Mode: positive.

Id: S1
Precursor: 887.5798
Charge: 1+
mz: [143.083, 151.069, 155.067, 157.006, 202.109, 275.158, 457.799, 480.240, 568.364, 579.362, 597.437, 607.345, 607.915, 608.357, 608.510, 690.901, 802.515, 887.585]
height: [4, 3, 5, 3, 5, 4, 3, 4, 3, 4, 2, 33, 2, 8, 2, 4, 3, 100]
Unknown. RT = 4.9 min

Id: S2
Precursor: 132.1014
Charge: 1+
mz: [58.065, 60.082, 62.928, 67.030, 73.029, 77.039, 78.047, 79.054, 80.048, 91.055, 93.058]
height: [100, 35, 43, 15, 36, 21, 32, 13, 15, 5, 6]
Ion formula C6H14NO2+; adduct and structure open. RT = 6.1 min.
Chance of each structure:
(2-hydroxy-3-oxopropyl)-trimethylazanium, C[N+](C)(C)CC(O)C=O as [M]+ 13%
Beta-alanine betaine, C[N+](C)(C)CCC(=O)[O-] as [M]+ 12%
none of these 75%
Peak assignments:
80.048 C5H6N+ (CH8O2 lost)
79.054 C6H7+ (2 H2O + NH3 lost)
73.029 C3H5O2+ (C3H9N lost)
60.082 C3H10N+ (C3H4O2 lost)
58.065 C3H8N+ (C3H6O2 lost)

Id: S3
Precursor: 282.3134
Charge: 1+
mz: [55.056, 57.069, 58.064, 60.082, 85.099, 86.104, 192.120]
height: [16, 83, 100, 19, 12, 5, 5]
Ion formula C19H40N+; adduct and structure open. RT = 6.2 min.
Peak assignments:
60.082 C3H10N+
58.064 C3H8N+
57.069 C4H9+
55.056 C4H7+

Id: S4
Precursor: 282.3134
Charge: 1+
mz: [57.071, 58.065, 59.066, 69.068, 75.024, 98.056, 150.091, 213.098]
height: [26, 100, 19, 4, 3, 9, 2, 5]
Ion formula C19H40N+; adduct and structure open. RT = 6.2 min.
Peak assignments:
58.065 C3H8N+
57.071 C4H9+

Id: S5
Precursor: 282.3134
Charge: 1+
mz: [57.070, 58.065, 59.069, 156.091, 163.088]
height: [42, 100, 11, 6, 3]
Ion formula C19H40N+; adduct and structure open. RT = 6.3 min.
Peak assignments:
58.065 C3H8N+
57.070 C4H9+

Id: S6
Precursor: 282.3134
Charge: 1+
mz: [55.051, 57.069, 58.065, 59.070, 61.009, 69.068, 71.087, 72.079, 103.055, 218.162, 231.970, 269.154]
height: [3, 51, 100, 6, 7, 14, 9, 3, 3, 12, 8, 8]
Ion formula C19H40N+; adduct and structure open. RT = 6.3 min.
Peak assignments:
69.068 C5H9+
58.065 C3H8N+
57.069 C4H9+

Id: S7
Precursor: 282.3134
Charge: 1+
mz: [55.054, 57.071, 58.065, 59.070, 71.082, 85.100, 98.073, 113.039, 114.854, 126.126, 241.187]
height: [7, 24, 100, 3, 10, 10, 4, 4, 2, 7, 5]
Ion formula C19H40N+; adduct and structure open. Class: Organonitrogen compounds. RT = 6.4 min.
Peak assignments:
126.126 C8H16N+
85.100 C6H13+
58.065 C3H8N+
57.071 C4H9+
55.054 C4H7+

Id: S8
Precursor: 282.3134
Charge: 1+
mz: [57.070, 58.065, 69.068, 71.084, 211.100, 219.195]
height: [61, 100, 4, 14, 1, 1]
Ion formula C19H40N+; adduct and structure open. Class: Organonitrogen compounds. RT = 6.4 min.
Peak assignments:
71.084 C5H11+
58.065 C3H8N+
57.070 C4H9+

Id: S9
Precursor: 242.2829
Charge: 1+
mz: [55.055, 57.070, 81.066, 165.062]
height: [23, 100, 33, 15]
Ion formula C16H36N+; adduct and structure open. Class: Organonitrogen compounds. RT = 6.4 min.
Peak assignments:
57.070 C4H9+
55.055 C4H7+

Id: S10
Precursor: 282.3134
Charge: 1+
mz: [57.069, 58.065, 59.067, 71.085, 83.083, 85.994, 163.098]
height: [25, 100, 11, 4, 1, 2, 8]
Ion formula C19H40N+; adduct and structure open. Class: Organonitrogen compounds. RT = 6.4 min.
Peak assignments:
58.065 C3H8N+
57.069 C4H9+

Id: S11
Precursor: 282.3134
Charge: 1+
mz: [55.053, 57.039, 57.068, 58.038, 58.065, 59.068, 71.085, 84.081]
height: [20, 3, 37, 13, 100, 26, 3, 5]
Ion formula C19H40N+; adduct and structure open. Class: Organonitrogen compounds. RT = 6.4 min.
Peak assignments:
84.081 C5H10N+
58.065 C3H8N+
57.068 C4H9+
55.053 C4H7+

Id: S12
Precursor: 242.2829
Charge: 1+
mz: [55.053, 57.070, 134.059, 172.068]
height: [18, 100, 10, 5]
Ion formula C16H36N+; adduct and structure open. Class: Organonitrogen compounds. RT = 6.5 min.
Peak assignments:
57.070 C4H9+
55.053 C4H7+

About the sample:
Listed for the study as a whole: Scopulariopsis sp, Beauveria sp.
MS platform: 6545 Quadrupole Time-of-Flight
Preparation in this study: Fungal cultures on agar, extracted with ethyl acetate, analysed by LC-MS/MS on a 6545 Q-TOF (positive mode) for GNPS networking.
Material: fungal culture extract
Extract: ethyl acetate
Strain: CMB-F333
Data set: FISH LIBRARY Lipodepsipeptides
MassIVE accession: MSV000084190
